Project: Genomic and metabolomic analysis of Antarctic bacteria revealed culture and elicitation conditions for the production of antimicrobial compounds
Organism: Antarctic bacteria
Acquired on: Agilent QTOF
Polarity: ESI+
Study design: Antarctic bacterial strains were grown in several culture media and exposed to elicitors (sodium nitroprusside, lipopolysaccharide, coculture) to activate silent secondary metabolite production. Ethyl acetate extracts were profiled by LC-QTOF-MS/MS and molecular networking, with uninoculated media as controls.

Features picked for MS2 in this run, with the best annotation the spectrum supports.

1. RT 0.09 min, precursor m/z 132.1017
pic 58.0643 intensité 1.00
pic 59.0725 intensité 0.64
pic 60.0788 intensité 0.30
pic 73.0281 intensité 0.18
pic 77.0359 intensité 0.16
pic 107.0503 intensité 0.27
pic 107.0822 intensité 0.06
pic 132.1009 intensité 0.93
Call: C6H14NO2+; most likely C6H13NO2 as [M+H]+. No structure assigned. (p = 0.90).
Peak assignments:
- 58.0643 C3H8N+ (C3H6O2 lost)
- 73.0281 C3H5O2+ (C3H9N lost)
- 132.1009 C6H14NO2+ (precursor)
Ranked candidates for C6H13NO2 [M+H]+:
- Beta-alanine betaine, C[N+](C)(C)CCC(=O)[O-], p=0.56
- other, p=0.44

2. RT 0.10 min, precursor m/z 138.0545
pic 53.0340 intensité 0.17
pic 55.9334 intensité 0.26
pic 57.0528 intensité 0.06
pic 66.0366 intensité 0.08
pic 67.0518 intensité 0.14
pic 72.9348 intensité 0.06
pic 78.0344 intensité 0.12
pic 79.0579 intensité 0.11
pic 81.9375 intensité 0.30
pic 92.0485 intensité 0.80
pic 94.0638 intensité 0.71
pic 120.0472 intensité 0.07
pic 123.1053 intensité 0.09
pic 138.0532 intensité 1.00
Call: The ion is C7H8NO2+. Class: Pyridines and derivatives. (p = 1.00).
Peak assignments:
- 78.0344 C5H4N+ (C2H4O2 lost)
- 92.0485 C6H6N+ (CH2O2 lost)
- 94.0638 C6H8N+ (CO2 lost)
- 138.0532 C7H8NO2+ (precursor)

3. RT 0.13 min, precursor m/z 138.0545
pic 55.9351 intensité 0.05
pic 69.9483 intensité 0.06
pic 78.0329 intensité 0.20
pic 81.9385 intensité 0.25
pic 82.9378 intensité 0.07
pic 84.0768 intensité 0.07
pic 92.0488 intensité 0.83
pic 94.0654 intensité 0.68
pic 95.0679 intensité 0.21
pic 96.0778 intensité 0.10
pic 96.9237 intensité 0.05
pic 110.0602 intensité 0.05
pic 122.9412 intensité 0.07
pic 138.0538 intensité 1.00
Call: The ion is C7H8NO2+. Class: Pyridines and derivatives. (p = 1.00).
Peak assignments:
- 78.0329 C5H4N+ (C2H4O2 lost)
- 92.0488 C6H6N+ (CH2O2 lost)
- 94.0654 C6H8N+ (CO2 lost)
- 110.0602 C6H8NO+ (CO lost)
- 138.0538 C7H8NO2+ (precursor)

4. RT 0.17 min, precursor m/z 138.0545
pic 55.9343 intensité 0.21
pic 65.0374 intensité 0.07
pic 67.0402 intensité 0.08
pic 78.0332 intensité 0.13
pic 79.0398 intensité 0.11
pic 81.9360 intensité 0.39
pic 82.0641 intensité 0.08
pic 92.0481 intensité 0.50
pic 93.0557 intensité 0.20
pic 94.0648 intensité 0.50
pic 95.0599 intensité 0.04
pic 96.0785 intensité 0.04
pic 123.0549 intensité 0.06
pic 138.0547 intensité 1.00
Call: The ion is C7H8NO2+. Class: Pyridines and derivatives. (p = 1.00).
Peak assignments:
- 65.0374 C5H5+ (C2H3NO2 lost)
- 78.0332 C5H4N+ (C2H4O2 lost)
- 82.0641 C5H8N+ (C2O2 lost)
- 92.0481 C6H6N+ (CH2O2 lost)
- 94.0648 C6H8N+ (CO2 lost)
- 138.0547 C7H8NO2+ (precursor)

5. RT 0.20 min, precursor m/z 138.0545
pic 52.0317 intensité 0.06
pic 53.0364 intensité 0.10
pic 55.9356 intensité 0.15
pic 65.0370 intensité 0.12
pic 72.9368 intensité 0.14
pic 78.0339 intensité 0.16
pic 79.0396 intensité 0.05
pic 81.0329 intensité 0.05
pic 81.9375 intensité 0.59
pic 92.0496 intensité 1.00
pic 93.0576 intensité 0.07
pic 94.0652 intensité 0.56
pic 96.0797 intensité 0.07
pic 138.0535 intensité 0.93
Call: The ion is C7H8NO2+. Class: Pyridines and derivatives. (p = 1.00).
Peak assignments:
- 65.0370 C5H5+ (C2H3NO2 lost)
- 78.0339 C5H4N+ (C2H4O2 lost)
- 81.0329 C5H5O+ (C2H3NO lost)
- 92.0496 C6H6N+ (CH2O2 lost)
- 94.0652 C6H8N+ (CO2 lost)
- 138.0535 C7H8NO2+ (precursor)

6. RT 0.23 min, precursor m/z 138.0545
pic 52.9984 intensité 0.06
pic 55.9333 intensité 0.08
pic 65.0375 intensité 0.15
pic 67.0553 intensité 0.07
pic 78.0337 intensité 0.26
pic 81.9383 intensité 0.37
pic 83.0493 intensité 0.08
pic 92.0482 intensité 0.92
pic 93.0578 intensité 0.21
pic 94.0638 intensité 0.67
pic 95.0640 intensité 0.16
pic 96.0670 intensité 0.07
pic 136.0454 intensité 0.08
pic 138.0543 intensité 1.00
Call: The ion is C7H8NO2+. Class: Pyridines and derivatives. (p = 1.00).
Peak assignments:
- 65.0375 C5H5+ (C2H3NO2 lost)
- 67.0553 C5H7+ (C2HNO2 lost)
- 78.0337 C5H4N+ (C2H4O2 lost)
- 83.0493 C5H7O+ (C2HNO lost)
- 92.0482 C6H6N+ (CH2O2 lost)
- 94.0638 C6H8N+ (CO2 lost)
- 138.0543 C7H8NO2+ (precursor)

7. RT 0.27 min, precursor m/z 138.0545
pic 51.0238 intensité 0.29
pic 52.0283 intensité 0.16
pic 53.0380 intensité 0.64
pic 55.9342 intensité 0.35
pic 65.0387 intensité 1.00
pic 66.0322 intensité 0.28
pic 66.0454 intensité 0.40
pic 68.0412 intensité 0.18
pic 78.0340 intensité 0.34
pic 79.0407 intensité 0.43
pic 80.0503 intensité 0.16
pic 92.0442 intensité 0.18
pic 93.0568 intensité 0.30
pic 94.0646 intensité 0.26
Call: The ion is C7H8NO2+. Class: Pyridines and derivatives. (p = 1.00).
Peak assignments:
- 51.0238 C4H3+ (C3H5NO2 lost)
- 53.0380 C4H5+ (C3H3NO2 lost)
- 65.0387 C5H5+ (C2H3NO2 lost)
- 66.0322 C4H4N+ (C3H4O2 lost)
- 78.0340 C5H4N+ (C2H4O2 lost)
- 80.0503 C5H6N+ (C2H2O2 lost)
- 94.0646 C6H8N+ (CO2 lost)

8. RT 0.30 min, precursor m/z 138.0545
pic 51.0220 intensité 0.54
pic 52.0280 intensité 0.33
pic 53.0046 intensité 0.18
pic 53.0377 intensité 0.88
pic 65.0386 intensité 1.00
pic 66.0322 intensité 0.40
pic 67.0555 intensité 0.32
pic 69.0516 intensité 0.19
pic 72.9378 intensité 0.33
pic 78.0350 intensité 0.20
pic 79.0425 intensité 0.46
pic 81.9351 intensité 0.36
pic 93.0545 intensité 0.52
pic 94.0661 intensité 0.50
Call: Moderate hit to Trigonelline, C[n+]1cccc(C(=O)[O-])c1; C7H7NO2 as [M+H]+. The formula is firmer than the structure. Class: Pyridines and derivatives.
Peak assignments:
- 51.0220 C4H3+ (C3H5NO2 lost)
- 53.0377 C4H5+ (C3H3NO2 lost)
- 65.0386 C5H5+ (C2H3NO2 lost)
- 66.0322 C4H4N+ (C3H4O2 lost)
- 67.0555 C5H7+ (C2HNO2 lost)
- 78.0350 C5H4N+ (C2H4O2 lost)
- 94.0661 C6H8N+ (CO2 lost)

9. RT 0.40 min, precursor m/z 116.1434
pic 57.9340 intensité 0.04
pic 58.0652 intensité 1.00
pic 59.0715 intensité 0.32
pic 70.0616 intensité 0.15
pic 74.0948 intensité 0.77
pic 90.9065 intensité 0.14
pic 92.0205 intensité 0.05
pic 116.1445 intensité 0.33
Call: The ion is C7H18N+. Class: Organonitrogen compounds. (p = 1.00).
Peak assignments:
- 58.0652 C3H8N+ (C4H10 lost)
- 74.0948 C4H12N+ (C3H6 lost)
- 116.1445 C7H18N+ (precursor)

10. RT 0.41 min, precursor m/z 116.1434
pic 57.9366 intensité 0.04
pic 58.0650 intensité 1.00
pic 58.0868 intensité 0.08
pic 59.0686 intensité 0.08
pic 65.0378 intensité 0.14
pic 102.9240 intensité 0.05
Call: The ion is C7H18N+. Class: Organonitrogen compounds. (p = 1.00).
Peak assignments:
- 58.0650 C3H8N+ (C4H10 lost)
Ranked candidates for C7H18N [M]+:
- butyl(trimethyl)azanium, CCCC[N+](C)(C)C, p=0.13
- other, p=0.87

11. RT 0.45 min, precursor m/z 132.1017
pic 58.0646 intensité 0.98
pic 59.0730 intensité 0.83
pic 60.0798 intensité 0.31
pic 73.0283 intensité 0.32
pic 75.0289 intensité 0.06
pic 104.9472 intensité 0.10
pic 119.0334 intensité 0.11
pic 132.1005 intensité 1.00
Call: The ion is C6H14NO2+. Class: Organonitrogen compounds. (p = 1.00).
Peak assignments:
- 58.0646 C3H8N+ (C3H6O2 lost)
- 60.0798 C3H10N+ (C3H4O2 lost)
- 73.0283 C3H5O2+ (C3H9N lost)
- 132.1005 C6H14NO2+ (precursor)
Ranked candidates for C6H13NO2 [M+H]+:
- Beta-alanine betaine, C[N+](C)(C)CCC(=O)[O-], p=0.44
- other, p=0.56

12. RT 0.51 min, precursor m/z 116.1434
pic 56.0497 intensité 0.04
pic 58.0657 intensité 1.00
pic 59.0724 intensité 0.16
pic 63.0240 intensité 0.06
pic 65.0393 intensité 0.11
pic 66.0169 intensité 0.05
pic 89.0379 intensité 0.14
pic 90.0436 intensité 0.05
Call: The ion is C7H18N+. Class: Organonitrogen compounds. (p = 1.00).
Peak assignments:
- 58.0657 C3H8N+ (C4H10 lost)
Ranked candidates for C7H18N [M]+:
- butyl(trimethyl)azanium, CCCC[N+](C)(C)C, p=0.13
- other, p=0.87

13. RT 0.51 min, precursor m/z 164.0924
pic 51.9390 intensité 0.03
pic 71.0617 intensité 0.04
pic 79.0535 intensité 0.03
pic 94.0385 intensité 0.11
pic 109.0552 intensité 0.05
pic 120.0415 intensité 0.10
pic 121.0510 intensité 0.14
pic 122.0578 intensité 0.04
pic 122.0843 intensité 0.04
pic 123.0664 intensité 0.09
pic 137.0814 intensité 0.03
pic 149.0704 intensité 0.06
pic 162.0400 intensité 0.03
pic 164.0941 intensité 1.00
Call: Formula C7H9N5, ion [M+H]+. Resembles 6-dimethylaminopurine (CN(C)c1ncnc2[nH]cnc12) but not peak for peak; possibly an isomer. Compound class: Imidazopyrimidines.
Peak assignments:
- 71.0617 C3H7N2+ (C4H3N3 lost)
- 94.0385 C4H4N3+ (C3H6N2 lost)
- 121.0510 C5H5N4+ (C2H5N lost)
- 123.0664 C5H7N4+ (C2H3N lost)
- 164.0941 C7H10N5+ (precursor)

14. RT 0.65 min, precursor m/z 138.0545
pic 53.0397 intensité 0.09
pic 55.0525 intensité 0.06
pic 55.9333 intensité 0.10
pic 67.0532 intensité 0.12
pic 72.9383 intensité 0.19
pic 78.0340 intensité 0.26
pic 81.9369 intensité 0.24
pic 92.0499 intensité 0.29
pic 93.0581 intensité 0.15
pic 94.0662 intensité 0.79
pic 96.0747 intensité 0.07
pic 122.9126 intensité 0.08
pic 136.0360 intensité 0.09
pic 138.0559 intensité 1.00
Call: The ion is C7H8NO2+. Class: Pyridines and derivatives. (p = 1.00).
Peak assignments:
- 53.0397 C4H5+ (C3H3NO2 lost)
- 55.0525 C4H7+ (C3HNO2 lost)
- 67.0532 C5H7+ (C2HNO2 lost)
- 78.0340 C5H4N+ (C2H4O2 lost)
- 92.0499 C6H6N+ (CH2O2 lost)
- 94.0662 C6H8N+ (CO2 lost)
- 138.0559 C7H8NO2+ (precursor)

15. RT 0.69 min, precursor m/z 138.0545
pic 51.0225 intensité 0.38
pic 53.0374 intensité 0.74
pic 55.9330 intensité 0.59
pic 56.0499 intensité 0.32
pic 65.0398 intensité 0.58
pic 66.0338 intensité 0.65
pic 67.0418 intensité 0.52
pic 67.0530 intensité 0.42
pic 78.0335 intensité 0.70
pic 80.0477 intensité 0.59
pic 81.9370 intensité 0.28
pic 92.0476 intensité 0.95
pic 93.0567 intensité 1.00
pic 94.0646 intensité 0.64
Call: The ion is C7H8NO2+. Class: Pyridines and derivatives. (p = 1.00).
Peak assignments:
- 51.0225 C4H3+ (C3H5NO2 lost)
- 53.0374 C4H5+ (C3H3NO2 lost)
- 56.0499 C3H6N+ (C4H2O2 lost)
- 65.0398 C5H5+ (C2H3NO2 lost)
- 66.0338 C4H4N+ (C3H4O2 lost)
- 67.0530 C5H7+ (C2HNO2 lost)
- 78.0335 C5H4N+ (C2H4O2 lost)
- 80.0477 C5H6N+ (C2H2O2 lost)
- 92.0476 C6H6N+ (CH2O2 lost)
- 94.0646 C6H8N+ (CO2 lost)

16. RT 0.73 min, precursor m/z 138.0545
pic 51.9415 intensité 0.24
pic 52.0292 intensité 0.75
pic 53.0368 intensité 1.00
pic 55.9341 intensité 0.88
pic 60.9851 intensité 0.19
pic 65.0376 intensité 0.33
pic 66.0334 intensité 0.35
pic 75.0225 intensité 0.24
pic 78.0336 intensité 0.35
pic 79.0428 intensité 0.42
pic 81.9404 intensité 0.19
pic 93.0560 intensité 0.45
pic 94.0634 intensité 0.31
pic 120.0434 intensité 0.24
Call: The ion is C7H8NO2+. Class: Pyridines and derivatives. (p = 1.00).
Peak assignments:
- 53.0368 C4H5+ (C3H3NO2 lost)
- 65.0376 C5H5+ (C2H3NO2 lost)
- 66.0334 C4H4N+ (C3H4O2 lost)
- 78.0336 C5H4N+ (C2H4O2 lost)
- 94.0634 C6H8N+ (CO2 lost)
- 120.0434 C7H6NO+ (H2O lost)

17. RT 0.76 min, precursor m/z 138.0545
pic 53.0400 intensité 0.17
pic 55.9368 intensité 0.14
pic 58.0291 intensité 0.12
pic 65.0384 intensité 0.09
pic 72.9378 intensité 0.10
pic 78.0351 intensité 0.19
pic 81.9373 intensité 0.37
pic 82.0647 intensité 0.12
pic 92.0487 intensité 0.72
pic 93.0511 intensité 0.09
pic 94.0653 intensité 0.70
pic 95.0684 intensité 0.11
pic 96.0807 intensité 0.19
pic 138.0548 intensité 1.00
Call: The ion is C7H8NO2+. Class: Pyridines and derivatives. (p = 1.00).
Peak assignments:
- 53.0400 C4H5+ (C3H3NO2 lost)
- 58.0291 C2H4NO+ (C5H4O lost)
- 65.0384 C5H5+ (C2H3NO2 lost)
- 78.0351 C5H4N+ (C2H4O2 lost)
- 82.0647 C5H8N+ (C2O2 lost)
- 92.0487 C6H6N+ (CH2O2 lost)
- 94.0653 C6H8N+ (CO2 lost)
- 138.0548 C7H8NO2+ (precursor)

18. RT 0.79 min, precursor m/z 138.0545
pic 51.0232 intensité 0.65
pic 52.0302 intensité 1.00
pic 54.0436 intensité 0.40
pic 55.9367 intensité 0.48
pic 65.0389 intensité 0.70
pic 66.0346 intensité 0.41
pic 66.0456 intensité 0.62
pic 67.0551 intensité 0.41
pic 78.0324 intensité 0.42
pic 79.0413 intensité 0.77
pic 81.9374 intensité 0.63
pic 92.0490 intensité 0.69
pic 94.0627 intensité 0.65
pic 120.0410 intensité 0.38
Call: The ion is C7H8NO2+. Class: Pyridines and derivatives. (p = 1.00).
Peak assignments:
- 51.0232 C4H3+ (C3H5NO2 lost)
- 65.0389 C5H5+ (C2H3NO2 lost)
- 66.0346 C4H4N+ (C3H4O2 lost)
- 67.0551 C5H7+ (C2HNO2 lost)
- 78.0324 C5H4N+ (C2H4O2 lost)
- 92.0490 C6H6N+ (CH2O2 lost)

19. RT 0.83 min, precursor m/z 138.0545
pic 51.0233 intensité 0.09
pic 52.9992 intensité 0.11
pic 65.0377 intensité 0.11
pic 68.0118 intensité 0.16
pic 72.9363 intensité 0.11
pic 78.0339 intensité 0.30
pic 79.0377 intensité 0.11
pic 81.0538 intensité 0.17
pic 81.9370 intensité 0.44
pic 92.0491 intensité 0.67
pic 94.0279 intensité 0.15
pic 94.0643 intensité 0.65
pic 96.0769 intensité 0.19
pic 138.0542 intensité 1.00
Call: The ion is C7H8NO2+. Class: Pyridines and derivatives. (p = 1.00).
Peak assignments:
- 51.0233 C4H3+ (C3H5NO2 lost)
- 65.0377 C5H5+ (C2H3NO2 lost)
- 68.0118 C3H2NO+ (C4H6O lost)
- 78.0339 C5H4N+ (C2H4O2 lost)
- 92.0491 C6H6N+ (CH2O2 lost)
- 94.0279 C5H4NO+ (C2H4O lost)
- 94.0643 C6H8N+ (CO2 lost)
- 138.0542 C7H8NO2+ (precursor)

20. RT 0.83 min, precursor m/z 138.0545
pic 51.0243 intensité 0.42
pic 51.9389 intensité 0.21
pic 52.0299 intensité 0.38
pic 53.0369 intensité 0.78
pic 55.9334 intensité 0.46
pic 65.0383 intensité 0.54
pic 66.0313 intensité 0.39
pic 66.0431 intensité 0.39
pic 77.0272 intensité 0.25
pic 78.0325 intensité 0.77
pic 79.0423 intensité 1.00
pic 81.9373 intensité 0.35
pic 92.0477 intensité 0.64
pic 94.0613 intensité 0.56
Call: The ion is C7H8NO2+. Class: Pyridines and derivatives. (p = 1.00).
Peak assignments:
- 51.0243 C4H3+ (C3H5NO2 lost)
- 53.0369 C4H5+ (C3H3NO2 lost)
- 65.0383 C5H5+ (C2H3NO2 lost)
- 78.0325 C5H4N+ (C2H4O2 lost)
- 92.0477 C6H6N+ (CH2O2 lost)

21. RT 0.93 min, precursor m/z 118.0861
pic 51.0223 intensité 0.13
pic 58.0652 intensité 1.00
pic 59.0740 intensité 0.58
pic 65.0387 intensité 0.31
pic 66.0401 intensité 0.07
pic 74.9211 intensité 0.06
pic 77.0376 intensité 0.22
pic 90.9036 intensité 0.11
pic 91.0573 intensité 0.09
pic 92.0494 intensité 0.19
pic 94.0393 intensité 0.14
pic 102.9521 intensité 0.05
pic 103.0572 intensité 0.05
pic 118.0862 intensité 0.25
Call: The ion is C5H12NO2+. (p = 0.94).
Peak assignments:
- 51.0223 C4H3+ (CH9NO2 lost)
- 58.0652 C3H8N+ (C2H4O2 lost)
- 65.0387 C5H5+ (2 H2O + NH3 lost)
- 118.0862 C5H12NO2+ (precursor)

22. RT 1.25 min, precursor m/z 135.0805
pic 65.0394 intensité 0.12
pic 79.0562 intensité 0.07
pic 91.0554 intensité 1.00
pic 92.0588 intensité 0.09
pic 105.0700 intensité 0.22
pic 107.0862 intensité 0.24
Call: C9H11O+; most likely C9H10O as [M+H]+. No structure assigned. Class: Benzene and substituted derivatives. (p = 0.96).
Peak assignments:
- 65.0394 C5H5+ (C4H6O lost)
- 91.0554 C7H7+ (C2H4O lost)
- 105.0700 C8H9+ (CH2O lost)
- 107.0862 C8H11+ (CO lost)
Ranked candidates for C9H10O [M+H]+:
- 3,4-Dimethylbenzaldehyde, Cc1ccc(C=O)cc1C, p=0.10
- 2,4-Dimethylbenzaldehyde, Cc1ccc(C=O)c(C)c1, p=0.10
- other, p=0.80

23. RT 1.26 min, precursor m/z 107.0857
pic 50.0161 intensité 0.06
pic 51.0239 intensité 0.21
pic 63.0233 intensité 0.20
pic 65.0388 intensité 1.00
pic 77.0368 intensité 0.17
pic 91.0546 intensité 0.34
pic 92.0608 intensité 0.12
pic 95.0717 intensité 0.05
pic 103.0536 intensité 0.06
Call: The ion is C8H11+. (p = 1.00).
Peak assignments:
- 51.0239 C4H3+ (C4H8 lost)
- 63.0233 C5H3+ (C3H8 lost)
- 65.0388 C5H5+ (C3H6 lost)
- 77.0368 C6H5+ (C2H6 lost)
- 91.0546 C7H7+ (CH4 lost)

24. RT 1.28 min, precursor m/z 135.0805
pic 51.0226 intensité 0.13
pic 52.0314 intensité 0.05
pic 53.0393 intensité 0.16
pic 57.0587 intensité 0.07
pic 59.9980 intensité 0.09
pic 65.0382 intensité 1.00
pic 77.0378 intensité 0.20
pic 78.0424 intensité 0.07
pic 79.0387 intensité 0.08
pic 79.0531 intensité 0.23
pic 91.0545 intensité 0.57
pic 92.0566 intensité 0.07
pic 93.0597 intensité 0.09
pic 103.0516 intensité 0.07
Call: Ion formula probably C9H11O+. (p = 0.83).
Peak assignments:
- 51.0226 C4H3+ (C5H8O lost)
- 53.0393 C4H5+ (C5H6O lost)
- 65.0382 C5H5+ (C4H6O lost)
- 77.0378 C6H5+ (C3H6O lost)
- 79.0531 C6H7+ (C3H4O lost)
- 91.0545 C7H7+ (C2H4O lost)

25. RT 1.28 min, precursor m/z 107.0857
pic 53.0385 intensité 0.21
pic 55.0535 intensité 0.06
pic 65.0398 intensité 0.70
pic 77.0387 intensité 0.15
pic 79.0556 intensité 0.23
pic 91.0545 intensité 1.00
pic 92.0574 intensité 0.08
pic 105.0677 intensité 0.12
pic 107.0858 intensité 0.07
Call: The ion is C8H11+. (p = 0.92).
Peak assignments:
- 53.0385 C4H5+ (C4H6 lost)
- 55.0535 C4H7+ (C4H4 lost)
- 65.0398 C5H5+ (C3H6 lost)
- 77.0387 C6H5+ (C2H6 lost)
- 79.0556 C6H7+ (C2H4 lost)
- 91.0545 C7H7+ (CH4 lost)
- 107.0858 C8H11+ (precursor)

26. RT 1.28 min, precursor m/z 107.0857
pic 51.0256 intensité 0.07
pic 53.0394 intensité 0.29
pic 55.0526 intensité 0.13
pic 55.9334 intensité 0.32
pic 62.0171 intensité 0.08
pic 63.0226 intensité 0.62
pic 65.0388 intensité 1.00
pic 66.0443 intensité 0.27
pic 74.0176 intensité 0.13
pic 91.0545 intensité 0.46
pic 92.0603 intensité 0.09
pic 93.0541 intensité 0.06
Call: The ion is C8H11+. (p = 0.96).
Peak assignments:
- 53.0394 C4H5+ (C4H6 lost)
- 55.0526 C4H7+ (C4H4 lost)
- 63.0226 C5H3+ (C3H8 lost)
- 65.0388 C5H5+ (C3H6 lost)
- 91.0545 C7H7+ (CH4 lost)

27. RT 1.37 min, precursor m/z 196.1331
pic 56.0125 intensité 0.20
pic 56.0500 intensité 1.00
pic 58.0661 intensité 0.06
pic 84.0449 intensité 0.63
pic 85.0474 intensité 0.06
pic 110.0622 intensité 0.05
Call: The ion is C11H18NO2+. (p = 1.00).
Peak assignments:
- 56.0125 C2H2NO+
- 56.0500 C3H6N+
- 58.0661 C3H8N+
- 84.0449 C4H6NO+

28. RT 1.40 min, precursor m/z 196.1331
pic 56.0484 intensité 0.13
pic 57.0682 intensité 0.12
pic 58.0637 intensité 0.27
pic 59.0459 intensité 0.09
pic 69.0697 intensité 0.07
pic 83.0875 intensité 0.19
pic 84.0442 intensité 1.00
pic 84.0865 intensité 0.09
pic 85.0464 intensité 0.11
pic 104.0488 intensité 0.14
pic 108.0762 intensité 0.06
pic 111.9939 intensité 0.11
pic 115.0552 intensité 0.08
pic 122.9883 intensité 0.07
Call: The ion is C11H18NO2+. (p = 0.98).
Peak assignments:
- 56.0484 C3H6N+
- 57.0682 C4H9+
- 58.0637 C3H8N+
- 69.0697 C5H9+
- 84.0442 C4H6NO+
- 104.0488 C7H6N+ (C4H12O2 lost)
- 115.0552 C9H7+ (C2H11NO2 lost)

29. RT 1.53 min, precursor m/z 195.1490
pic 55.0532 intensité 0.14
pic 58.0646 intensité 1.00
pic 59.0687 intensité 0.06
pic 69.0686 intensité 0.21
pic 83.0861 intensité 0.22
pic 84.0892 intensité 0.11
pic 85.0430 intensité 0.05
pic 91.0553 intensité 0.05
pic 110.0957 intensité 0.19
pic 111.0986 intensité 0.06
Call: The ion is C11H19N2O+. (p = 1.00).
Peak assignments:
- 55.0532 C4H7+
- 58.0646 C3H8N+
- 69.0686 C5H9+
- 83.0861 C6H11+
- 91.0553 C7H7+
- 110.0957 C7H12N+ (C4H7NO lost)

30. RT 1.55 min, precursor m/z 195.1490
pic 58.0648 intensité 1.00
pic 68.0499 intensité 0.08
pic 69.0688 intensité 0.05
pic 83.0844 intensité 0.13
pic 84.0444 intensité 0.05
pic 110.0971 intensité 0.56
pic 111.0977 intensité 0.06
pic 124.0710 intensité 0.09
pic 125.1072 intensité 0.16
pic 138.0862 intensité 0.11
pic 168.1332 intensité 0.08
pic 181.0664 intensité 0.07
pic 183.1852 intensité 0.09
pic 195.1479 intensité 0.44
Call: The ion is C11H19N2O+. (p = 1.00).
Peak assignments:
- 58.0648 C3H8N+
- 68.0499 C4H6N+
- 69.0688 C5H9+
- 83.0844 C6H11+
- 84.0444 C4H6NO+
- 110.0971 C7H12N+ (C4H7NO lost)
- 125.1072 C7H13N2+ (C4H6O lost)
- 195.1479 C11H19N2O+ (precursor)

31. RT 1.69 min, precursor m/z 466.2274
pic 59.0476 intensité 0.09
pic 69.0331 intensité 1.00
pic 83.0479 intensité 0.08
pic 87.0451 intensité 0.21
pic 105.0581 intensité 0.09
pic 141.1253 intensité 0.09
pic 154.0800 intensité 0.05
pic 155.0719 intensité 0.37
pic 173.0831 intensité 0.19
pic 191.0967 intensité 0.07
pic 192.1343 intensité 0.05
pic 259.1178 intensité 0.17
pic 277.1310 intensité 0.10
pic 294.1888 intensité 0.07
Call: The ion is C20H36NO11+. Class: Carboxylic acids and derivatives. (p = 1.00).
Peak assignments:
- 59.0476 C3H7O+
- 69.0331 C4H5O+
- 83.0479 C5H7O+
- 87.0451 C4H7O2+
- 259.1178 C12H19O6+
- 294.1888 C13H28NO6+

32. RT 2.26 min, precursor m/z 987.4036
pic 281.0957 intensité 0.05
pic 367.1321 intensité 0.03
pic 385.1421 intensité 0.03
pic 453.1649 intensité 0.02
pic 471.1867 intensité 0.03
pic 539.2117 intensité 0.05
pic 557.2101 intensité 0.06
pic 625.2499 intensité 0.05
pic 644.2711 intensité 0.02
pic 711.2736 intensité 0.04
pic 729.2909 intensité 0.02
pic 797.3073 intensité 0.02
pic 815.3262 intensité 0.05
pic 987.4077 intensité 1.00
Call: C44H68NaO23+; most likely C44H68O23 as [M+Na]+. No structure assigned. Class: Carboxylic acids and derivatives. (p = 0.91).
Peak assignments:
- 281.0957 C21H13O+
- 557.2101 C22H37O16+
- 711.2736 C30H47O19+
- 987.4077 C44H68NaO23+ (precursor)
Ranked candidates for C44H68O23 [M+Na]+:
- CC(O)CC(=O)OC(C)CC(=O)OC(C)CC(=O)OC(C)CC(=O)OC(C)CC(=O)OC(C)CC(=O)OC(C)CC(=O)OC(C)CC(=O)OC(C)CC(=O)OC(C)CC(=O)OC(C)CC(=O)O (in silico), p=0.20
- other, p=0.80

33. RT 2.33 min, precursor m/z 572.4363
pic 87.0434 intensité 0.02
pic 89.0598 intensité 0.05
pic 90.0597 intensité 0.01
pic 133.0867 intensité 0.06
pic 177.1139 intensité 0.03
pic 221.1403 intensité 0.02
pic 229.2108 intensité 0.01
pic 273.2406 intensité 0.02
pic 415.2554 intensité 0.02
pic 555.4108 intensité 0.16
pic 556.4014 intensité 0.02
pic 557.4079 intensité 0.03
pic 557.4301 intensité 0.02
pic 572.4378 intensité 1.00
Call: The ion is C28H62NO10+. (p = 0.99).
Peak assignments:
- 87.0434 C4H7O2+
- 89.0598 C4H9O2+
- 133.0867 C6H13O3+
- 273.2406 C16H33O3+
- 415.2554 C18H39O10+
- 555.4108 C28H59O10+ (NH3 lost)
- 556.4014 C27H58NO10+ (CH4 lost)
- 572.4378 C28H62NO10+ (precursor)
